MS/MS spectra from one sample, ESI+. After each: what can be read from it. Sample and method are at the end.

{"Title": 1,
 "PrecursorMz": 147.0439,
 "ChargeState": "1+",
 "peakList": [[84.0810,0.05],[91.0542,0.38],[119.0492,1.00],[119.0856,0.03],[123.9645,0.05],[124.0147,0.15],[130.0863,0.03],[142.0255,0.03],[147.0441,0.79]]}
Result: The ion is C9H7O2+. RT 0.6 min.
Assigned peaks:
  91.0542: C7H7+ (C2O2 lost)
  119.0492: C8H7O+ (CO lost)
  147.0441: precursor

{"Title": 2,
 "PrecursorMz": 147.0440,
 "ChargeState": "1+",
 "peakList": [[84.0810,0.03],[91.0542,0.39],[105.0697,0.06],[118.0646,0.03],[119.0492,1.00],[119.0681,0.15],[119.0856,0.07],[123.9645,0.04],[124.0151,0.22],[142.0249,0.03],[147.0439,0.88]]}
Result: The ion is C9H7O2+. RT 1.0 min.
Assigned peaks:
  91.0542: C7H7+ (C2O2 lost)
  119.0492: C8H7O+ (CO lost)
  147.0439: precursor

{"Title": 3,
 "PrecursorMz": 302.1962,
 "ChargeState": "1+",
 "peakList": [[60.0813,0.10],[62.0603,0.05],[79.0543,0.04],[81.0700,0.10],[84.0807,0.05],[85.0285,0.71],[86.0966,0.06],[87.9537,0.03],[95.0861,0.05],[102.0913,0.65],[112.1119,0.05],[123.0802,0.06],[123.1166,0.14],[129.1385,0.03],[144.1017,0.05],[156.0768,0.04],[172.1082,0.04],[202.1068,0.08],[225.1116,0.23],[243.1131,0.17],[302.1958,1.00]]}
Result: [M+H]+ of CAR 8:1;O, C15H27NO5 (rule-based lipid annotation). RT 0.6 min.
Assigned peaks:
  60.0813: C3H10N+
  62.0603: C2H8NO+
  79.0543: C6H7+
  81.0700: C6H9+
  84.0807: C5H10N+
  85.0285: C4H5O2+
  86.0966: C5H12N+
  95.0861: C7H11+
  102.0913: C5H12NO+
  112.1119: C7H14N+
  123.0802: C8H11O+
  123.1166: C9H15+
  144.1017: C7H14NO2+
  202.1068: C9H16NO4+
  225.1116: C12H17O4+ (C3H11NO lost)
  302.1958: precursor

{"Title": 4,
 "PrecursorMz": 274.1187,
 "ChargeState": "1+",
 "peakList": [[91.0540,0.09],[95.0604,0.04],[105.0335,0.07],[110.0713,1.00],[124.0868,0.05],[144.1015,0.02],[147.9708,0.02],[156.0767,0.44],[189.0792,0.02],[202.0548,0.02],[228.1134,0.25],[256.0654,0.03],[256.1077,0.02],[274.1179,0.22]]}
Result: Level 2: C14H15N3O3 | [M+H]+ | O=C(Cc1ccccc1)NC(Cc1cnc[nH]1)C(=O)O. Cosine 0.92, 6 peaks. RT 0.7 min.
Assigned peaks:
  91.0540: C7H7+ benzyl/tropylium
  95.0604: C5H7N2+
  110.0713: C5H8N3+ histidine immonium
  156.0767: C6H10N3O2+ (piece *NC(Cc1cnc[nH]1)C(=O)O)
  228.1134: C13H14N3O+ (CH2O2 lost)
  256.1077: C14H14N3O2+ (H2O lost)
  274.1179: precursor

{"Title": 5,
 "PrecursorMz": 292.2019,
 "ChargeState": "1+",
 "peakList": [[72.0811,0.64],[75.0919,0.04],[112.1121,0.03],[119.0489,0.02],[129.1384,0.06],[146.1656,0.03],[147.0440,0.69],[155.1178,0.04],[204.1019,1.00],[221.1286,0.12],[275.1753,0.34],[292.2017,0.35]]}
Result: Level 3: related to the [M+H]+ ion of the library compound, NCCCCNCCCNC(=O)C=Cc1ccccc1, with +O (+15.9949 Da). Formula C16H25N3O2, [M+H]+. Most simply an extra oxygen (hydroxylated or oxidized form), position undetermined. The formula is firmer than the structure. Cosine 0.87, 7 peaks. RT 0.5 min.
Assigned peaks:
  72.0811: C4H10N+
  112.1121: C7H14N+
  119.0489: C8H7O+
  147.0440: C9H7O2+
  204.1019: C12H14NO2+ (C4H12N2 lost)
  221.1286: C12H17N2O2+ (C4H9N lost)
  275.1753: C16H23N2O2+ (NH3 lost)
  292.2017: precursor

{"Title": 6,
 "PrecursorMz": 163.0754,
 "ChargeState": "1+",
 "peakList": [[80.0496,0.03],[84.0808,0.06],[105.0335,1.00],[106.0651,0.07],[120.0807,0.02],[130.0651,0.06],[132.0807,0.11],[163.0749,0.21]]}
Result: The ion is C10H11O2+. RT 0.5 min.
Assigned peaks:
  105.0335: C7H5O+ (C3H6O lost)
  163.0749: precursor

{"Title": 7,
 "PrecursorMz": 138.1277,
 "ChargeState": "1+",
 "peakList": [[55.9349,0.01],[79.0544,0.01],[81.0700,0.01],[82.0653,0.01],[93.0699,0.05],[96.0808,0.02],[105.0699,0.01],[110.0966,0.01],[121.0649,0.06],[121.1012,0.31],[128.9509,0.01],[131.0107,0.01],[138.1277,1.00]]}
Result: The ion is C9H16N+. RT 0.5 min.
Assigned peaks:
  81.0700: C6H9+ (C3H7N lost)
  82.0653: C5H8N+ (C4H8 lost)
  93.0699: C7H9+ (C2H7N lost)
  96.0808: C6H10N+ (C3H6 lost)
  121.1012: C9H13+ (NH3 lost)
  138.1277: precursor

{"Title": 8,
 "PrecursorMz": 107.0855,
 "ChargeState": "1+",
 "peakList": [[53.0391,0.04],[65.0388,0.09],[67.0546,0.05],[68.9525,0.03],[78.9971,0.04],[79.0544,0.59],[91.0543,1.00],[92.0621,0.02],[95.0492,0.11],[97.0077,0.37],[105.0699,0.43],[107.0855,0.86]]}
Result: The ion is C8H11+. RT 0.8 min.
Assigned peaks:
  65.0388: C5H5+ (C3H6 lost)
  67.0546: C5H7+ (C3H4 lost)
  79.0544: C6H7+ (C2H4 lost)
  91.0543: C7H7+ (CH4 lost)
  107.0855: precursor

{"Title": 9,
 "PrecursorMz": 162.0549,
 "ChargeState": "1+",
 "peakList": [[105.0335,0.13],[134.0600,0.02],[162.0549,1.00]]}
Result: The ion is C9H8NO2+. RT 0.6 min.
Candidates, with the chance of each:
  0.49 2-phenyloxazol-5(4H)-one, O=C1CN=C(c2ccccc2)O1 as [M+H]+
  0.13 Hippuric acid, O=C(O)CNC(=O)c1ccccc1 as [M+H-H2O]+
  0.04 2-phenyl-1,3-oxazol-4-one, O=C1COC(c2ccccc2)=N1 as [M+H]+
  0.34 none of these
Assigned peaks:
  105.0335: C7H5O+ (C2H3NO lost)
  134.0600: C8H8NO+ (CO lost)
  162.0549: precursor

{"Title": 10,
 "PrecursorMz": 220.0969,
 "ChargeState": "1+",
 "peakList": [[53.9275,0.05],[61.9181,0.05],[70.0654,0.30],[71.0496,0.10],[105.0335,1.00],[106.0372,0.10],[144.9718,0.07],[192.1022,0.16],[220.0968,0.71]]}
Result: The ion is C12H14NO3+. RT 0.7 min.
Assigned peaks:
  70.0654: C4H8N+
  71.0496: C4H7O+
  105.0335: C7H5O+
  192.1022: C11H14NO2+ (CO lost)
  220.0968: precursor

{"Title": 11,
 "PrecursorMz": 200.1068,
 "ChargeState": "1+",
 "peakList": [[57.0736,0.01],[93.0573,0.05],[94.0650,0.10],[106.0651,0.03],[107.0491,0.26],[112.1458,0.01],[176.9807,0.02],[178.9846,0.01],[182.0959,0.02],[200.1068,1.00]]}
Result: Ion C13H14NO+, likely [M+H]+ of C13H13NO; structure open. RT 0.9 min.
Assigned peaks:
  93.0573: C6H7N+•
  94.0650: C6H8N+
  106.0651: C7H8N+ (C6H6O lost)
  107.0491: C7H7O+ (C6H7N lost)
  182.0959: C13H12N+ (H2O lost)
  200.1068: precursor

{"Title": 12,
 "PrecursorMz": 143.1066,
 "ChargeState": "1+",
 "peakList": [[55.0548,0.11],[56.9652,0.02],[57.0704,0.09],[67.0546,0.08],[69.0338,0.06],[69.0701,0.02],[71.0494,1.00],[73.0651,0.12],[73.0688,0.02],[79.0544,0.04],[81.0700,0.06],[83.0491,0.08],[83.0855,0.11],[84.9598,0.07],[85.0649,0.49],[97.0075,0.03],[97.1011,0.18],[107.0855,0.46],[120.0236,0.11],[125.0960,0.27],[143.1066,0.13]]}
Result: Ion C8H15O2+, likely [M+H]+ of C8H14O2; structure open. RT 0.8 min.
Assigned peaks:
  55.0548: C4H7+ (C4H8O2 lost)
  57.0704: C4H9+ (C4H6O2 lost)
  67.0546: C5H7+ (C3H8O2 lost)
  69.0338: C4H5O+ (C4H10O lost)
  71.0494: C4H7O+ (C4H8O lost)
  73.0651: C4H9O+ (C4H6O lost)
  79.0544: C6H7+ (C2H8O2 lost)
  81.0700: C6H9+ (C2H6O2 lost)
  83.0491: C5H7O+ (C3H8O lost)
  83.0855: C6H11+ (C2H4O2 lost)
  85.0649: C5H9O+ (C3H6O lost)
  97.1011: C7H13+ (CH2O2 lost)
  107.0855: C8H11+ (2 H2O lost)
  125.0960: C8H13O+ (H2O lost)
  143.1066: precursor

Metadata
Source given for the study: environmental samples
MS platform: Q Exactive
Method: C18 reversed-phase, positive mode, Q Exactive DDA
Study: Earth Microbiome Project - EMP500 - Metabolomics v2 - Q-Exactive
